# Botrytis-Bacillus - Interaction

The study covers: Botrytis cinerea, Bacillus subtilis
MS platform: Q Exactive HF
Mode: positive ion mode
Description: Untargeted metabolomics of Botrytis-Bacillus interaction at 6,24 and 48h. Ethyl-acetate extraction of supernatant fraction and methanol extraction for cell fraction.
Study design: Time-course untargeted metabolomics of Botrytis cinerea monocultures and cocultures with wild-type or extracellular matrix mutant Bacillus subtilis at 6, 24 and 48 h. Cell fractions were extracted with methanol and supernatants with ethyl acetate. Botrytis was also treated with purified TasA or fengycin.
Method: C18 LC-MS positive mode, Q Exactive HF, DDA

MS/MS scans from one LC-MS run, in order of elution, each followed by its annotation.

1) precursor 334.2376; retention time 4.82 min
{69.0705, 208} C5H9+|{70.0658, 434} C4H8N+|{81.0705, 137} C6H9+|{84.0814, 357} C5H10N+|
{93.0705, 143} C7H9+|{105.0702, 305} C8H9+|{109.0651, 361} C7H9O+|{119.0859, 220} C9H11+|
{133.1014, 156} C10H13+|{143.0856, 275} C11H11+|{145.1013, 999} C11H13+|{157.1011, 198} C12H13+|
{159.1170, 159} C12H15+|{161.1324, 692} C12H17+|{185.1324, 628} C14H17+|{203.1430, 609} C14H19O+|
{219.0679, 201}|{220.1692, 211} C14H22NO+
Ion formula C20H32NO3+; adduct and structure open.

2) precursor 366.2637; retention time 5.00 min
{57.0706, 57} C4H9+|{60.0451, 486} C2H6NO+|{67.0548, 137} C5H7+|{79.0550, 50} C6H7+|
{81.0701, 98} C6H9+|{88.0397, 165} C3H6NO2+|{93.0701, 141} C7H9+|{106.0501, 999} C3H8NO3+|
{107.0857, 57} C8H11+|{109.1011, 55} C8H13+|{121.1018, 81} C9H13+|{149.1327, 52} C11H17+|
{261.2203, 111}
C21H36NO4+; most likely C21H35NO4 as [M+H]+. No structure assigned. Likely class: Carboxylic acids and derivatives.

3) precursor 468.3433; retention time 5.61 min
{70.0656, 293} C4H8N+|{84.0448, 101} C4H6NO+|{102.0551, 189} C4H8NO2+|{113.0348, 41} C4H5N2O2+|
{115.0869, 999} C5H11N2O+|{121.1190, 49}|{164.9687, 42}
Formula C25H45N3O5 ([M+H]+), rings plus double bonds: 5. No structure assigned.

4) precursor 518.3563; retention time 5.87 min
{86.0968, 30} C5H12N+|{137.0686, 409} C5H10N2NaO+|{303.3262, 34}|{404.2802, 22} C24H38NO4+|
{500.3453, 23}|{518.3599, 999} C27H49N3NaO5+ precursor
C27H49N3NaO5+; most likely C27H49N3O5 as [M+Na]+. No structure assigned. Likely class: Carboxylic acids and derivatives.

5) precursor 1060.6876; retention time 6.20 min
{85.0527, 40}|{280.1355, 41}|{320.2297, 151} C13H30N5O4+|{365.2505, 55} C14H33N6O5+|
{391.2678, 237}|{463.2502, 104}|{481.2592, 221}|{594.3448, 169} C22H49N7NaO10+|
{673.4801, 76}|{707.4268, 251}|{744.5230, 159}|{816.4991, 157}|
{834.5123, 117}|{947.5934, 144}|{1060.6816, 999} C53H95N7NaO13+ precursor
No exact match. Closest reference: Surfactin B, CC(C)CCCCCCCCC1CC(=O)NC(CCC(=O)O)C(=O)NC(CC(C)C)C(=O)NC(CC(C)C)C(=O)NC(C(C)C)C(=O)NC(CC(=O)O)C(=O)NC(CC(C)C)C(=O)NC(CC(C)C)C(=O)O1 ([M+Na]+ 1044.6567), shifted by +16.0313 (+CH4). So [M+Na]+ of C53H95N7O13. The link is tentative.
